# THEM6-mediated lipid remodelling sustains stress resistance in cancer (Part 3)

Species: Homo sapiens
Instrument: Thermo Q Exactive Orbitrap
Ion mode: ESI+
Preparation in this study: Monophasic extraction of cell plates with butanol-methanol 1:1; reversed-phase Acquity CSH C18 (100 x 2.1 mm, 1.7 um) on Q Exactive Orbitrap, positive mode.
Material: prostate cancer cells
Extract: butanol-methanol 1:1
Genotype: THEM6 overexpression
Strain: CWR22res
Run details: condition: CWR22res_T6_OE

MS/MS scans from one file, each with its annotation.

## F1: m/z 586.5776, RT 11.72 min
313.2726:1000 = C19H37O3+
551.5410:671
327.2874:517
71.0853:225 = C5H11+
57.0700:189 = C4H9+
85.1006:121 = C6H13+
107.1016:110
244.0598:105
111.9883:103
65.9941:77
-> C36H76NO4+; most likely C36H72O4 as [M+NH4]+. No structure assigned. Likely class: Glycerolipids. Estimated probability 0.99.

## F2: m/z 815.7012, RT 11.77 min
184.0728:1000 = C5H15NO4P+
264.2669:32
265.2704:30
187.1461:26
-> Lipid SM 42:1;O2 (C47H95N2O6P, [M+H]+); chains and positions are not fixed. Estimated probability 0.95.

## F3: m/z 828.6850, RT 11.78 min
184.0728:1000 = C5H15NO4P+
687.6224:185
240.9252:165
338.9013:106
828.6803:57 = C48H95NO7P+ precursor
575.6033:55
413.1017:53
184.9948:52
579.2341:50
422.9611:47
-> ether phosphatidylcholine; PC O-40:2; C48H94NO7P; [M+H]+. Sum composition; the individual chains are not resolved.

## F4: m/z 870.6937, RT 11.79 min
184.0731:1000 = C5H15NO4P+
716.1353:150
335.1482:137
312.1485:135 = C16H25O4P+•
102.1228:132
129.8412:117
63.9215:107
-> Level 3: PC 42:2 | C50H96NO8P | [M+H]+. Only the total of carbons and double bonds is known.

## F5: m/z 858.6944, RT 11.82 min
184.0731:1000 = C5H15NO4P+
858.6913:157 = C49H97NO8P+ precursor
363.2494:140
394.8579:125
91.1162:104
128.0128:104
104.0757:94
-> Lipid: PC 41:1 (C49H96NO8P, [M+H]+). Sum composition; the individual chains are not resolved.

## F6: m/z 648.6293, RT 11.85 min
262.2520:1000 = C18H32N+
630.6166:280 = C42H80NO2+
264.2677:237 = C18H34N+
280.2632:152 = C18H34NO+
250.2533:75
612.6012:71
282.2799:45
600.6092:41
252.2675:24
368.3907:21
-> C42H82NO3+; most likely C42H81NO3 as [M+H]+. No structure assigned. Estimated probability 0.94.

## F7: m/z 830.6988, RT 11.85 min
184.0727:1000 = C5H15NO4P+
830.6951:50 = C48H97NO7P+ precursor
185.0773:23
-> Lipid PC O-40:1 (C48H96NO7P, [M+H]+); chains and positions are not fixed. Estimated probability 0.94.

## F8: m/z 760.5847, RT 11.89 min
184.0725:1000 = C5H15NO4P+
582.7155:160
343.9243:124
327.3492:123
-> C42H83NO8P+; most likely C42H82NO8P as [M+H]+. No structure assigned. Estimated probability 0.90.

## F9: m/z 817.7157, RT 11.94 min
184.0727:1000 = C5H15NO4P+
607.6551:76
667.2599:70
248.8685:66
143.1020:62
91.9241:60
76.8994:58
90.9502:52
-> [M+H]+ of SM 42:0;O2, C47H97N2O6P (rule-based lipid annotation). Only the total of carbons and double bonds is known.

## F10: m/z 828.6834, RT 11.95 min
184.0727:1000 = C5H15NO4P+
240.9240:309
828.6825:141 = C48H95NO7P+ precursor
338.8990:100
647.7307:69
204.8392:62
366.1614:60
238.1995:57
-> ether phosphatidylcholine; PC O-40:2; C48H94NO7P; [M+H]+. Only the total of carbons and double bonds is known.

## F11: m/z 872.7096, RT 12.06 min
184.0727:1000 = C5H15NO4P+
382.8639:347
480.8344:67
227.0225:49
163.0445:46
322.1991:44 = C18H28NO4+
127.0958:44
61.0312:39
-> Level 3: PC 42:1 | C50H98NO8P | [M+H]+.

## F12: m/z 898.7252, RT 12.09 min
184.0728:1000 = C5H15NO4P+
584.1820:91
316.7195:80
276.1241:79
141.0054:74
119.9713:69
115.0545:66 = C9H7+
82.0034:61
74.9377:53
-> Level 3: PC 44:2 | C52H100NO8P | [M+H]+. Sum composition; the individual chains are not resolved.

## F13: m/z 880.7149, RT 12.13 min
184.0728:1000 = C5H15NO4P+
739.3851:176
742.5241:164
285.9734:152
159.8296:131
-> [M+H]+ of PC O-44:4, C52H98NO7P (rule-based lipid annotation). Sum composition; the individual chains are not resolved.

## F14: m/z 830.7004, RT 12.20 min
184.0728:1000 = C5H15NO4P+
830.6955:69 = C48H97NO7P+ precursor
616.2463:25
563.8285:24
511.8072:23
292.1833:21
-> ether phosphatidylcholine; PC O-40:1; C48H96NO7P; [M+H]+.

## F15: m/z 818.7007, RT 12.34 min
184.0728:1000 = C5H15NO4P+
726.6539:52
678.4071:52
576.2832:48
287.7300:46
351.1555:43 = C15H28O7P+
-> Lipid: PC O-39:0 (C47H96NO7P, [M+H]+). Only the total of carbons and double bonds is known.

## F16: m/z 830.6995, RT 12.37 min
184.0726:1000 = C5H15NO4P+
689.6414:865 = C45H85O4+
771.5511:92
554.8119:86
187.8649:75
600.8306:73
117.9511:70
68.0061:59
-> ether phosphatidylcholine; PC O-40:1; C48H96NO7P; [M+H]+.

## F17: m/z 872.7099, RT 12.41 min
184.0731:1000 = C5H15NO4P+
382.8655:641
480.8397:162
334.9909:99
141.9628:98
727.5787:98
86.9589:92
66.8983:88
89.9490:77
-> [M+H]+ of PC 42:1, C50H98NO8P (rule-based lipid annotation). Sum composition; the individual chains are not resolved.

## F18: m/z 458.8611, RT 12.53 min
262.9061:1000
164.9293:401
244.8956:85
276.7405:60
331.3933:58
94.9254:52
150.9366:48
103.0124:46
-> Not annotated.

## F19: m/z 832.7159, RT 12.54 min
184.0728:1000 = C5H15NO4P+
832.7125:80 = C48H99NO7P+ precursor
-> Lipid: PC O-40:0 (C48H98NO7P, [M+H]+).

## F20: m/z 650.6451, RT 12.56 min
264.2676:1000 = C18H34N+
632.6279:204
282.2780:156 = C18H36NO+
252.2673:95 = C17H34N+
571.7385:84
145.1190:59
100.0437:54
123.9434:53
56.0027:48
-> Head-group and chain ions give ceramide: Cer 18:1;O2/24:0, C42H83NO3, [M+H]+. Double-bond positions are not determined.

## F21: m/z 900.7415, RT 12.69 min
184.0728:1000 = C5H15NO4P+
900.7324:98 = C52H103NO8P+ precursor
785.1821:92
447.2935:68
426.8962:68
130.0631:67
211.9942:61 = C4H7NO7P+
120.8482:59
-> phosphatidylcholine; PC 44:1; C52H102NO8P; [M+H]+. Only the total of carbons and double bonds is known.

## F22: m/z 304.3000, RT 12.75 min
304.2990:1000 = C21H38N+ precursor
111.1163:332 = C8H15+
164.9299:151
212.2363:78 = C14H30N+
199.1700:77
91.0537:64 = C7H7+
287.1103:61
-> Ion formula C21H38N+; adduct and structure open. Estimated probability 0.97.

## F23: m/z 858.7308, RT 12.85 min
184.0728:1000 = C5H15NO4P+
628.3001:103
448.4328:99
178.1153:96
232.2495:90
158.8922:86
221.9951:81
-> ether phosphatidylcholine; PC O-42:1; C50H100NO7P; [M+H]+.

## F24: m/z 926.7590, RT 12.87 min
184.0732:1000 = C5H15NO4P+
381.3830:431
338.9007:353
419.1498:289
190.9962:264
272.8799:243
214.0224:237
99.8796:233
228.9814:225
-> Fragments are those of a phosphatidylcholine. Mass fits PC 46:2, C54H104NO8P, as [M+H]+.

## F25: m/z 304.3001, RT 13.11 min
304.2992:1000 = C21H38N+ precursor
111.1163:501 = C8H15+
199.1695:215
164.9296:186
91.0537:114 = C7H7+
69.0700:67 = C5H9+
92.9969:65
83.0305:58
-> Ion formula C21H38N+; adduct and structure open. Estimated probability 0.97.

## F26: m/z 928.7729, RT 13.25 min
184.0725:1000 = C5H15NO4P+
308.9043:101
330.2049:97 = C20H28NO3+
303.7617:96
438.3411:95
494.8873:94
466.4489:93
-> [M+H]+ of PC 46:1, C54H106NO8P (rule-based lipid annotation).

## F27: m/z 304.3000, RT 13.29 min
304.2983:1000 = C21H38N+ precursor
111.1163:376 = C8H15+
164.9292:114
199.1689:95
91.0539:69 = C7H7+
-> Ion formula C21H38N+; adduct and structure open. Estimated probability 0.97.

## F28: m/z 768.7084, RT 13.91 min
523.4687:1000 = C33H63O4+
509.4572:610 = C32H61O4+
263.1793:469 = C20H23+
252.8937:461
125.8495:430
107.1063:428
302.2496:427
147.1920:424
168.9021:393
-> Lipid: TG 44:0 (C47H90O6, [M+NH4]+). Only the total of carbons and double bonds is known.

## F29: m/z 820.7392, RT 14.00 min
521.4528:1000 = C33H61O4+
549.4836:792 = C35H65O4+
575.4977:604
604.7192:206
464.9793:193
89.0473:180
-> Level 3: TG 48:2 | C51H94O6 | [M+NH4]+.

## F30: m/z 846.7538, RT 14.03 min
575.5016:1000 = C37H67O4+
547.4695:434 = C35H63O4+
222.1592:61
307.6746:59
-> Best ion formula, uncertain: C53H100NO6+.

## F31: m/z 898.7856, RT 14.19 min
599.4997:1000 = C39H67O4+
601.5151:948 = C39H69O4+
103.9031:549
540.8684:548
198.8431:521
115.0137:482
70.0651:421
-> Ion formula C57H104NO6+; adduct and structure open. Likely class: Glycerolipids. Estimated probability 0.97.

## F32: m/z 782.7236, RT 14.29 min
523.4721:1000 = C33H63O4+
537.4872:654 = C34H65O4+
509.4568:610 = C32H61O4+
254.0262:368
373.2814:348
143.9076:309
-> Ion formula C48H96NO6+; adduct and structure open. Likely class: Glycerolipids. Estimated probability 1.00.

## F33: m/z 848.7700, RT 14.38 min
549.4865:1000 = C35H65O4+
603.5311:281 = C39H71O4+
577.5189:271 = C37H69O4+
575.5021:265 = C37H67O4+
265.2523:44 = C18H33O+
95.0853:44 = C7H11+
61.0541:43
549.5737:41
211.2041:38
83.0853:32
-> [M+NH4]+ of TG 50:2, C53H98O6 (rule-based lipid annotation). Only the total of carbons and double bonds is known.

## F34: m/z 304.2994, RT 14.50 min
304.2986:1000 = C21H38N+ precursor
111.1163:468 = C8H15+
164.9299:223
199.1685:140
108.0822:53
212.2376:51 = C14H30N+
80.0494:48 = C5H6N+
-> Ion formula C21H38N+; adduct and structure open. Estimated probability 0.97.

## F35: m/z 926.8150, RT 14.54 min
627.5342:1000 = C41H71O4+
603.5304:531 = C39H71O4+
431.4638:267
117.9495:233
828.1167:231
515.6863:229
880.3702:224
330.7420:215
288.3424:198
189.7997:194
-> Level 3: TG 56:5 | C59H104O6 | [M+NH4]+. Only the total of carbons and double bonds is known.

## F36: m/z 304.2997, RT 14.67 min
304.2986:1000 = C21H38N+ precursor
111.1164:398 = C8H15+
199.1686:162
164.9295:128
244.8950:93
142.9482:60
69.0695:58 = C5H9+
91.0538:51 = C7H7+
86.1086:48
52.9223:39
-> Ion formula C21H38N+; adduct and structure open. Estimated probability 0.97.

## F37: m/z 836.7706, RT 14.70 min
563.4994:1000 = C36H67O4+
577.5134:545
537.4863:450 = C34H65O4+
551.5002:330 = C35H67O4+
565.5236:192
549.4823:187
621.1633:151
440.9276:140
73.9895:140
125.1509:129
-> [M+NH4]+ of TG 49:1, C52H98O6 (rule-based lipid annotation).

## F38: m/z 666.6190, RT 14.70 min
369.3503:1000 = C27H45+
127.0600:322
470.6505:275
359.0047:248
60.9070:193
54.9738:191
-> Level 3: CE 18:2 | C45H76O2 | [M+NH4]+.
